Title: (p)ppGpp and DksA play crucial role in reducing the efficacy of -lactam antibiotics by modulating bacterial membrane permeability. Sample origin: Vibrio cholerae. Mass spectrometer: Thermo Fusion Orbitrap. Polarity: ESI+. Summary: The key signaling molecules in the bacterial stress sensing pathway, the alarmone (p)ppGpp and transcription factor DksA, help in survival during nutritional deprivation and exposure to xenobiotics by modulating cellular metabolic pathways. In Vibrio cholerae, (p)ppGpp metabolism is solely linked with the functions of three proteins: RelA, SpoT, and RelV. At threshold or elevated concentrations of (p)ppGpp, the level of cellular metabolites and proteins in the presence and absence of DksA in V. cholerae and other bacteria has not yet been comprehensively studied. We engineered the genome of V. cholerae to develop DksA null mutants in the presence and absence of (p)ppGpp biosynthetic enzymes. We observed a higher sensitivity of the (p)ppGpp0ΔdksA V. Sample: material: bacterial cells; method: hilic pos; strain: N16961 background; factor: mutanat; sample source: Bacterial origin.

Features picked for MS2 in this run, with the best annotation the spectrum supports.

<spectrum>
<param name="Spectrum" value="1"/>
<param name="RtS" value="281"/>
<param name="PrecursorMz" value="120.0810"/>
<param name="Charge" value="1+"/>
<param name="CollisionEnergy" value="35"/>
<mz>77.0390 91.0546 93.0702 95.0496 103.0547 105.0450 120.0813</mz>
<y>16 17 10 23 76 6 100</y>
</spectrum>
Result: Ion formula C8H10N+; adduct and structure open. May be an in-source fragment.
Peaks:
m/z 120.0813 C8H10N+ precursor
m/z 103.0547 C8H7+ loss of NH3
m/z 93.0702 C7H9+ loss of HCN
m/z 91.0546 C7H7+ loss of CH3N
m/z 77.0390 C6H5+ loss of C2H5N

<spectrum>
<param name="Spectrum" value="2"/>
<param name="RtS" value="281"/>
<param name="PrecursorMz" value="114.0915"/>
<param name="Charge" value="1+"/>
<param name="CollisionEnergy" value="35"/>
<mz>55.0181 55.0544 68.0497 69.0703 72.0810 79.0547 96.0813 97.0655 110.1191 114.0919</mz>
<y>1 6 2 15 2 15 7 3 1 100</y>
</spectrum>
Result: Ion formula C6H12NO+; adduct and structure open.
Peaks:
m/z 114.0919 C6H12NO+ precursor
m/z 97.0655 C6H9O+ loss of NH3
m/z 96.0813 C6H10N+ loss of H2O
m/z 79.0547 C6H7+ loss of H2O + NH3
m/z 72.0810 C4H10N+ loss of C2H2O
m/z 69.0703 C5H9+ loss of CH3NO
m/z 68.0497 C4H6N+ loss of C2H6O
m/z 55.0544 C4H7+ loss of C2H5NO
m/z 55.0181 C3H3O+ loss of C3H9N

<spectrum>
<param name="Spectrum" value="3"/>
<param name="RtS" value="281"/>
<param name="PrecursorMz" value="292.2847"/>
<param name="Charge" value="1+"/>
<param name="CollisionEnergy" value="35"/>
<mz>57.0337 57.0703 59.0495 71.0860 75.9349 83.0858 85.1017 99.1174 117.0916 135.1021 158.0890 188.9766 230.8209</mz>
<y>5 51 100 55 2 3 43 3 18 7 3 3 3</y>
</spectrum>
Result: Ion C16H38NO3+, likely [M+NH4]+ of C16H34O3; structure open.
Peaks:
m/z 135.1021 C6H15O3+
m/z 117.0916 C6H13O2+
m/z 85.1017 C6H13+
m/z 71.0860 C5H11+
m/z 59.0495 C3H7O+
m/z 57.0703 C4H9+
m/z 57.0337 C3H5O+

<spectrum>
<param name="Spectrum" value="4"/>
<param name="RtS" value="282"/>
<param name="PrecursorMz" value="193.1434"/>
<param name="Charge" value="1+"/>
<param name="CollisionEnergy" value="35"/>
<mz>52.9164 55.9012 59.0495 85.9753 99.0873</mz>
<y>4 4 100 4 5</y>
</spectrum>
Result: Ion formula C9H21O4+; adduct and structure open.
Peaks:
m/z 59.0495 C3H7O+

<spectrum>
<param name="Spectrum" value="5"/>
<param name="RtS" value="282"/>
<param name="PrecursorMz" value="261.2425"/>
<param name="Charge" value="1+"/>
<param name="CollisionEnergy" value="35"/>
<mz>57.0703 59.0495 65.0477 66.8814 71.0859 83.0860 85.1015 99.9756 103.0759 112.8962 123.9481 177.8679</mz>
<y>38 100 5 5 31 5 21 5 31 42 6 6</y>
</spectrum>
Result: Ion C15H33O3+, likely [M+H]+ of C15H32O3; structure open. Class: Organooxygen compounds.
Peaks:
m/z 103.0759 C5H11O2+
m/z 85.1015 C6H13+
m/z 83.0860 C6H11+
m/z 71.0859 C5H11+
m/z 59.0495 C3H7O+
m/z 57.0703 C4H9+
Chance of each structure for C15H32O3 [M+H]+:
1-[2-(2-methoxyethoxy)ethoxy]decane, CCCCCCCCCCOCCOCCOC, p=45%
other, p=55%

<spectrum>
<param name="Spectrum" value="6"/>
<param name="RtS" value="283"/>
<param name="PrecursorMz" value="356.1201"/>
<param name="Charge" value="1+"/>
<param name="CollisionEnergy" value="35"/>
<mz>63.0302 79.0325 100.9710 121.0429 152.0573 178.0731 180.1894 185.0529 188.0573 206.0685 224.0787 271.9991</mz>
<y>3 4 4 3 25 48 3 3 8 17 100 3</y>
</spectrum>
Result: Ion C13H18N5O7+, likely [M+H]+ of C13H17N5O7; structure open. Class: Purine nucleosides.
Peaks:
m/z 224.0787 C8H10N5O3+
m/z 206.0685 C8H8N5O2+
m/z 188.0573 C8H6N5O+
m/z 178.0731 C7H8N5O+
m/z 152.0573 C5H6N5O+
Chance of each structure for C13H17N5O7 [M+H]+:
CC(Nc1nc(O)c2ncn(C3OC(CO)C(O)C3O)c2n1)C(=O)O, p=24%
O=C(O)CCNc1nc2c(ncn2C2OC(CO)C(O)C2O)c(=O)[nH]1, p=4%
CC(=O)C(O)Nc1nc2c(ncn2C2OC(CO)C(O)C2O)c(=O)[nH]1 (in silico), p=4%
other, p=68%

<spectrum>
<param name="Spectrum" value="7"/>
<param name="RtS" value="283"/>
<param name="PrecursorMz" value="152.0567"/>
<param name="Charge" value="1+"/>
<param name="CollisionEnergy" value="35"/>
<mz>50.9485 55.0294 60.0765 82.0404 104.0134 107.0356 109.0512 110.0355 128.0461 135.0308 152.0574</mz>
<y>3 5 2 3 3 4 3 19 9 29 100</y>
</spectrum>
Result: Ion formula C5H6N5O+; adduct and structure open. Class: Imidazopyrimidines.
Peaks:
m/z 152.0574 C5H6N5O+ precursor
m/z 135.0308 C5H3N4O+ loss of NH3
m/z 110.0355 C4H4N3O+ loss of CH2N2
m/z 109.0512 C4H5N4+ loss of HNCO
m/z 107.0356 C4H3N4+ loss of CH3NO
m/z 82.0404 C3H4N3+ loss of C2H2N2O
m/z 55.0294 C2H3N2+ loss of C3H3N3O

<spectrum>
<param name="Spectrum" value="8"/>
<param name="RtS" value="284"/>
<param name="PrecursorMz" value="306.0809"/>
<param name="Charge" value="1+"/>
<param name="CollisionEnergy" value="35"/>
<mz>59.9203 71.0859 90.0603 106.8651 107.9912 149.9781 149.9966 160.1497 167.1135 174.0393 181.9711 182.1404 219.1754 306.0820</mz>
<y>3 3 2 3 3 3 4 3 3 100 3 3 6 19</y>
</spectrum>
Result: Ion C10H13N5NaO5+, likely [M+Na]+ of C10H13N5O5; structure open. This ion alone may not settle the call.
Peaks:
m/z 306.0820 C10H13N5NaO5+ precursor
m/z 174.0393 C5H5N5NaO+

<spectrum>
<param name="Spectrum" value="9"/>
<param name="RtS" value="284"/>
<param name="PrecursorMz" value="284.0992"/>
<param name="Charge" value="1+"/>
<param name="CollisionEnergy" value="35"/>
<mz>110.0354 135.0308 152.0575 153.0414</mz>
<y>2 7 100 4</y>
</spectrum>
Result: Ion C10H14N5O5+, likely [M+H]+ of C10H13N5O5; structure open. Class: Purine nucleosides.
Peaks:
m/z 153.0414 C5H5N4O2+
m/z 152.0575 C5H6N5O+
m/z 135.0308 C5H3N4O+
Chance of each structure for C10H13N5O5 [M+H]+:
Guanosine, Nc1nc2c(ncn2C2OC(CO)C(O)C2O)c(=O)[nH]1, p=43%
other, p=57%

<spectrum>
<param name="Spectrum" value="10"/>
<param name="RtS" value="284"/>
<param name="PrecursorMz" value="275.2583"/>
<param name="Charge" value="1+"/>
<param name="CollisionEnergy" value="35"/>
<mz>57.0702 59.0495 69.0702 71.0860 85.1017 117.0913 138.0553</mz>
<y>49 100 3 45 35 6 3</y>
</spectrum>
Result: Ion C16H35O3+, likely [M+H]+ of C16H34O3; structure open.
Peaks:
m/z 117.0913 C6H13O2+
m/z 85.1017 C6H13+
m/z 71.0860 C5H11+
m/z 59.0495 C3H7O+
m/z 57.0702 C4H9+
Chance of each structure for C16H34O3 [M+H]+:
1-(1-decoxypropan-2-yloxy)propan-2-ol, CCCCCCCCCCOCC(C)OCC(C)O, p=11%
CC(C)CCCC(C)CCOCC(C)OCC(C)O (in silico), p=8%
other, p=81%

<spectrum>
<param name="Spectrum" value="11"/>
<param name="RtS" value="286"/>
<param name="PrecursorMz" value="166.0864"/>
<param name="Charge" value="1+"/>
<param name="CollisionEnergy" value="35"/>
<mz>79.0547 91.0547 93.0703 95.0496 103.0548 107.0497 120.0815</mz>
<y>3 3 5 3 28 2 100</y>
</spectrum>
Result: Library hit: Phenylalanine; C9H11NO2; [M+H]+; NC(Cc1ccccc1)C(=O)O. Class: Organic acids and derivatives / Carboxylic acids and derivatives.
Peaks:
m/z 120.0815 C8H10N+ loss of CH2O2
m/z 107.0497 C7H7O+ loss of C2H5NO
m/z 103.0548 C8H7+ loss of CH5NO2
m/z 95.0496 C6H7O+ loss of C3H5NO
m/z 93.0703 C7H9+ loss of C2H3NO2
m/z 91.0547 C7H7+ loss of C2H5NO2
m/z 79.0547 C6H7+ loss of C3H5NO2

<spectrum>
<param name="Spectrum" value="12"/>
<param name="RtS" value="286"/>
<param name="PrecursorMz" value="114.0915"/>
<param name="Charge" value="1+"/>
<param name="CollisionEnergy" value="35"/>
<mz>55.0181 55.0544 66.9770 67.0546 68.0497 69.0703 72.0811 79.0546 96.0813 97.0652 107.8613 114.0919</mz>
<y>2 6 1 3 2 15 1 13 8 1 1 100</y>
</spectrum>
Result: Ion formula C6H12NO+; adduct and structure open.
Peaks:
m/z 114.0919 C6H12NO+ precursor
m/z 97.0652 C6H9O+ loss of NH3
m/z 96.0813 C6H10N+ loss of H2O
m/z 79.0546 C6H7+ loss of H2O + NH3
m/z 72.0811 C4H10N+ loss of C2H2O
m/z 69.0703 C5H9+ loss of CH3NO
m/z 68.0497 C4H6N+ loss of C2H6O
m/z 67.0546 C5H7+ loss of CH5NO
m/z 55.0544 C4H7+ loss of C2H5NO
m/z 55.0181 C3H3O+ loss of C3H9N

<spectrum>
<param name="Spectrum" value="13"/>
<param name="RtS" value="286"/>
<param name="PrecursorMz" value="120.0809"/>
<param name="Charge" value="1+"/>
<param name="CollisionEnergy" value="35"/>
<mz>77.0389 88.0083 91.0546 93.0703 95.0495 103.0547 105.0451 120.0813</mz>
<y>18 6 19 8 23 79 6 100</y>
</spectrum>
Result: Ion formula C8H10N+; adduct and structure open. May be an in-source fragment.
Peaks:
m/z 120.0813 C8H10N+ precursor
m/z 103.0547 C8H7+ loss of NH3
m/z 93.0703 C7H9+ loss of HCN
m/z 91.0546 C7H7+ loss of CH3N
m/z 77.0389 C6H5+ loss of C2H5N

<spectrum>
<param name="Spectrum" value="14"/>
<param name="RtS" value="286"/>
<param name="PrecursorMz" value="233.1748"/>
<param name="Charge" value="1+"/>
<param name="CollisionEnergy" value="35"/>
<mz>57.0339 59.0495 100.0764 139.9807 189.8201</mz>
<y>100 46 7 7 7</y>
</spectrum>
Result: Ion formula C12H25O4+; adduct and structure open.
Peaks:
m/z 59.0495 C3H7O+
m/z 57.0339 C3H5O+
Chance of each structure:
Tetrapropylene glycol, CC(O)COC(C)COC(C)COC(C)CO as [M+H-H2O]+, p=9%
3-[3-(3-prop-2-enoxypropoxy)propoxy]propan-1-ol, C=CCOCCCOCCCOCCCO as [M+H]+, p=5%
other, p=86%

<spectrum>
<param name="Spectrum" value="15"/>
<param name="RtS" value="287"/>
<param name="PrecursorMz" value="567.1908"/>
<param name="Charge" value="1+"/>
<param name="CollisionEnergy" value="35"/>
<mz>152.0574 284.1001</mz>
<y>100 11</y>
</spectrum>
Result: Ion formula C20H27N10O10+; adduct and structure open.
Peaks:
m/z 152.0574 C5H6N5O+
Chance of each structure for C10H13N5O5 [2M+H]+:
Guanosine, Nc1nc2c(ncn2C2OC(CO)C(O)C2O)c(=O)[nH]1, p=30%
Crotonoside, Nc1nc(O)nc2c1ncn2C1OC(CO)C(O)C1O, p=3%
other, p=67%

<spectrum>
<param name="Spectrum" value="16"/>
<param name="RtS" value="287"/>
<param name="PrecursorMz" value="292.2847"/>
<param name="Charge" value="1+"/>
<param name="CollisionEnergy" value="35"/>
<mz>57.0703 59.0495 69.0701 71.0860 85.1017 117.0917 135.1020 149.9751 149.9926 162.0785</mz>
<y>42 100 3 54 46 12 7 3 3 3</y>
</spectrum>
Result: Ion C16H38NO3+, likely [M+NH4]+ of C16H34O3; structure open.
Peaks:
m/z 135.1020 C6H15O3+
m/z 117.0917 C6H13O2+
m/z 85.1017 C6H13+
m/z 71.0860 C5H11+
m/z 59.0495 C3H7O+
m/z 57.0703 C4H9+

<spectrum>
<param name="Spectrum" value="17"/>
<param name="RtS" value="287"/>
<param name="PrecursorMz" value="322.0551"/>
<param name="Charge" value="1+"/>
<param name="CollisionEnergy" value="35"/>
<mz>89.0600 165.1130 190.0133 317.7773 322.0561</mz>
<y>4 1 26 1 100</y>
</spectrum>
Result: Ion C10H13KN5O5+, likely [M+K]+ of C10H13N5O5; structure open. This ion alone may not settle the call.
Peaks:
m/z 322.0561 C10H13KN5O5+ precursor
m/z 190.0133 C5H5KN5O+
m/z 89.0600 C4H9O2+

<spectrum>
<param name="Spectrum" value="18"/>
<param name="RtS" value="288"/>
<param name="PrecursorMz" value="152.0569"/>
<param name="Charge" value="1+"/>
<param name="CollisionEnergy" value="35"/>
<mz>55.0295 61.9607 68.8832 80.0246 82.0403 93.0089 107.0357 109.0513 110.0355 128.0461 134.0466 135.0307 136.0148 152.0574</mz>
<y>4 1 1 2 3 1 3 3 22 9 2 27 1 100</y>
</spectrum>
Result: [M+H]+, C5H5N5O, Nc1nc2nc[nH]c2c(=O)[nH]1, guanine [level 2]. Class: Organoheterocyclic compounds / Imidazopyrimidines. Co-elutes with 15, which gives this ion as a fragment: possibly formed in the source.
Peaks:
m/z 152.0574 C5H6N5O+ precursor
m/z 135.0307 C5H3N4O+ loss of NH3
m/z 134.0466 C5H4N5+ loss of H2O
m/z 110.0355 C4H4N3O+ loss of CH2N2
m/z 109.0513 C4H5N4+ loss of HNCO

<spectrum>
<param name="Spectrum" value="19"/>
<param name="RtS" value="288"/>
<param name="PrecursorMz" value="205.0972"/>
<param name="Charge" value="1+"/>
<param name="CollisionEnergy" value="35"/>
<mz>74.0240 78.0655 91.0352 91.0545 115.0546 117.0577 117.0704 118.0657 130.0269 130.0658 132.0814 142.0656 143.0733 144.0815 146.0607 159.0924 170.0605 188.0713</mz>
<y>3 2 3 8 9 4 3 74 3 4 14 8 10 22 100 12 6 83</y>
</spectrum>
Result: Level 2: Tryptophan | C11H12N2O2 | [M+H]+ | NC(Cc1c[nH]c2ccccc12)C(=O)O. Belongs to Organoheterocyclic compounds / Indoles and derivatives.
Peaks:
m/z 188.0713 C11H10NO2+ loss of NH3
m/z 170.0605 C11H8NO+ loss of H2O + NH3
m/z 159.0924 C10H11N2+ tryptophan immonium
m/z 146.0607 C9H8NO+ loss of C2H5NO
m/z 144.0815 C10H10N+ loss of CH3NO2
m/z 143.0733 C10H9N+•
m/z 142.0656 C10H8N+ loss of CH5NO2
m/z 132.0814 C9H10N+ loss of C2H3NO2
m/z 130.0658 C9H8N+ indolylmethyl (quinolinium)
m/z 118.0657 C8H8N+ loss of C3H5NO2
m/z 117.0704 C9H9+ loss of C2H4N2O2
m/z 115.0546 C9H7+ loss of C2H6N2O2
m/z 91.0545 C7H7+
m/z 74.0240 C2H4NO2+

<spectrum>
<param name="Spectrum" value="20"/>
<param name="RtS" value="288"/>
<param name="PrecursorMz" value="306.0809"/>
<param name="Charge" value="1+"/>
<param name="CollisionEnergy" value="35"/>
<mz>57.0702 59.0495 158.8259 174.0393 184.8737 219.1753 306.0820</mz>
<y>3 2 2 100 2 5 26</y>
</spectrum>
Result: Ion C10H13N5NaO5+, likely [M+Na]+ of C10H13N5O5; structure open. This ion alone may not settle the call.
Peaks:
m/z 306.0820 C10H13N5NaO5+ precursor
m/z 174.0393 C5H5N5NaO+

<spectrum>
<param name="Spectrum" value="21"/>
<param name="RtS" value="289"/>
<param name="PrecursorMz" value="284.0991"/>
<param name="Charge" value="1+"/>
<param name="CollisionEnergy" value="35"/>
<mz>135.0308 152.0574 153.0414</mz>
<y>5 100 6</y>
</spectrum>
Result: Ion C10H14N5O5+, likely [M+H]+ of C10H13N5O5; structure open. Class: Purine nucleosides.
Peaks:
m/z 153.0414 C5H5N4O2+
m/z 152.0574 C5H6N5O+
m/z 135.0308 C5H3N4O+
Chance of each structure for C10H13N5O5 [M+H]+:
Guanosine, Nc1nc2c(ncn2C2OC(CO)C(O)C2O)c(=O)[nH]1, p=43%
other, p=57%

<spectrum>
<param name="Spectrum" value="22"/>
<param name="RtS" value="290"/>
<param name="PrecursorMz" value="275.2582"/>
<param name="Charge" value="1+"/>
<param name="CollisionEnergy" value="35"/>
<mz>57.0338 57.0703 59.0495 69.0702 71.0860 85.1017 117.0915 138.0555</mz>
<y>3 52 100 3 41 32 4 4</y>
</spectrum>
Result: Ion C16H35O3+, likely [M+H]+ of C16H34O3; structure open.
Peaks:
m/z 85.1017 C6H13+
m/z 71.0860 C5H11+
m/z 59.0495 C3H7O+
m/z 57.0703 C4H9+
Chance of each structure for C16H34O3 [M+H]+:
1-(1-decoxypropan-2-yloxy)propan-2-ol, CCCCCCCCCCOCC(C)OCC(C)O, p=11%
CC(C)CCCC(C)CCOCC(C)OCC(C)O (in silico), p=8%
other, p=81%

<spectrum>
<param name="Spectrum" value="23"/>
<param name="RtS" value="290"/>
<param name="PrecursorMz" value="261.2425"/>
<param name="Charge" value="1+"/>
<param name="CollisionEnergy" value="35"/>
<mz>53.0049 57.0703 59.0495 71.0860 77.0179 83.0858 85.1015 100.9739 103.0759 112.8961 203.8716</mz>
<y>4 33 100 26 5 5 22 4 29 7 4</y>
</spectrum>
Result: Ion C15H33O3+, likely [M+H]+ of C15H32O3; structure open. Class: Organooxygen compounds.
Peaks:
m/z 103.0759 C5H11O2+
m/z 85.1015 C6H13+
m/z 83.0858 C6H11+
m/z 71.0860 C5H11+
m/z 59.0495 C3H7O+
m/z 57.0703 C4H9+
Chance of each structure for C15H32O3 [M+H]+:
1-[2-(2-methoxyethoxy)ethoxy]decane, CCCCCCCCCCOCCOCCOC, p=45%
other, p=55%

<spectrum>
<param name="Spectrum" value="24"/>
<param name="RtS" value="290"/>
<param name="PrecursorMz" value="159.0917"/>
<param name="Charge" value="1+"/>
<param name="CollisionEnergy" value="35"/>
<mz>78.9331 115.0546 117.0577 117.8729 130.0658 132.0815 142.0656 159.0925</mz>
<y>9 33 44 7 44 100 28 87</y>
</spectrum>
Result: Ion C10H11N2+, likely [M+H]+ of C10H10N2; structure open. Class: Indoles and derivatives.
Peaks:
m/z 159.0925 C10H11N2+ precursor
m/z 142.0656 C10H8N+ loss of NH3
m/z 132.0815 C9H10N+ loss of HCN
m/z 130.0658 C9H8N+ loss of CH3N
m/z 117.0577 C8H7N+•
m/z 115.0546 C9H7+ loss of CH4N2
Chance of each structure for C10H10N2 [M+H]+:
1,2,3,4-tetrahydropyrrolo[2,3-b]indole, c1ccc2c3c([nH]c2c1)NCC3, p=39%
3-(aziridin-2-yl)-1H-indole, c1ccc2c(C3CN3)c[nH]c2c1, p=10%
2-(1H-indol-3-yl)ethanimine, N=CCc1c[nH]c2ccccc12, p=6%
other, p=45%

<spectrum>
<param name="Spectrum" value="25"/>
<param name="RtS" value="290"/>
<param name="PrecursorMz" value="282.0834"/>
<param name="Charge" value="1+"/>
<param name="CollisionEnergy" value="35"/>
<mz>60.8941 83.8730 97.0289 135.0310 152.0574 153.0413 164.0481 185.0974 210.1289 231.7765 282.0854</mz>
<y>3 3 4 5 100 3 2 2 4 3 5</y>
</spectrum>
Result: Ion C10H12N5O5+, likely [M+H]+ of C10H11N5O5; structure open.
Peaks:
m/z 282.0854 C10H12N5O5+ precursor
m/z 152.0574 C5H6N5O+
m/z 135.0310 C5H3N4O+
m/z 97.0289 C5H5O2+
Chance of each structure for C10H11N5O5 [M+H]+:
N=C1N=C2C(=NCN2C(C=O)OC(C=O)CO)C(=O)N1, p=10%
Nc1nc2c(ncn2C2OC(C=O)C(O)C2O)c(=O)[nH]1, p=8%
other, p=82%

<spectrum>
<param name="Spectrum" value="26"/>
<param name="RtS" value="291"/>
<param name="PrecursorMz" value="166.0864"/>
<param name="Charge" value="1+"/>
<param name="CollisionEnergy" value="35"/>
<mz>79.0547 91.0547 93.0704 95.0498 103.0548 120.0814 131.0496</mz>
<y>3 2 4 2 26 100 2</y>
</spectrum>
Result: [M+H]+, C9H11NO2, C(=O)(O)C(N)Cc1ccccc1, Phenylalanine [level 2]. Class: Carboxylic acids and derivatives.
Peaks:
m/z 120.0814 C8H10N+ loss of CH2O2
m/z 103.0548 C8H7+ loss of CH5NO2
m/z 95.0498 C6H7O+ loss of C3H5NO
m/z 93.0704 C7H9+ loss of C2H3NO2
m/z 91.0547 C7H7+ loss of C2H5NO2
m/z 79.0547 C6H7+ loss of C3H5NO2

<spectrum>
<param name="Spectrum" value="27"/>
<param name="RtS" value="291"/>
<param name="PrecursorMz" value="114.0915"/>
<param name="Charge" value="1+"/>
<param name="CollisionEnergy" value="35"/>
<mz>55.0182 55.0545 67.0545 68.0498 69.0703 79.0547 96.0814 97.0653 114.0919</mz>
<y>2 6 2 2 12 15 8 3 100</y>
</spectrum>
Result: Ion formula C6H12NO+; adduct and structure open.
Peaks:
m/z 114.0919 C6H12NO+ precursor
m/z 97.0653 C6H9O+ loss of NH3
m/z 96.0814 C6H10N+ loss of H2O
m/z 79.0547 C6H7+ loss of H2O + NH3
m/z 69.0703 C5H9+ loss of CH3NO
m/z 68.0498 C4H6N+ loss of C2H6O
m/z 67.0545 C5H7+ loss of CH5NO
m/z 55.0545 C4H7+ loss of C2H5NO
m/z 55.0182 C3H3O+ loss of C3H9N

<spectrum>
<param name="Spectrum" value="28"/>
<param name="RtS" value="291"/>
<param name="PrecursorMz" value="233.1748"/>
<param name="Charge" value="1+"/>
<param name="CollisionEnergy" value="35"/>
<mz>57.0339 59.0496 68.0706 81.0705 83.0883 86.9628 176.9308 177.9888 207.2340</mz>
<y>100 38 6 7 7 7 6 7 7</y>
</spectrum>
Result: Ion formula C12H25O4+; adduct and structure open.
Peaks:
m/z 81.0705 C6H9+
m/z 59.0496 C3H7O+
m/z 57.0339 C3H5O+
Chance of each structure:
C=CCOCC(C)OCC(C)OCC(C)O as [M+H]+, p=5%
Tetrapropylene glycol, CC(O)COC(C)COC(C)COC(C)CO as [M+H-H2O]+, p=5%
other, p=90%

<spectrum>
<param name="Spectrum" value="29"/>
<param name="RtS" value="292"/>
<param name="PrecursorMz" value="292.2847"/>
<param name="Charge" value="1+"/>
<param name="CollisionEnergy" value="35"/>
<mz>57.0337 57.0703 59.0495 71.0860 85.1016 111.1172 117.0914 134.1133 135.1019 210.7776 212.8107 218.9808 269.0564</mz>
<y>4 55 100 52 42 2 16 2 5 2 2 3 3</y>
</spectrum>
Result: Ion C16H38NO3+, likely [M+NH4]+ of C16H34O3; structure open.
Peaks:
m/z 135.1019 C6H15O3+
m/z 117.0914 C6H13O2+
m/z 85.1016 C6H13+
m/z 71.0860 C5H11+
m/z 59.0495 C3H7O+
m/z 57.0703 C4H9+
m/z 57.0337 C3H5O+
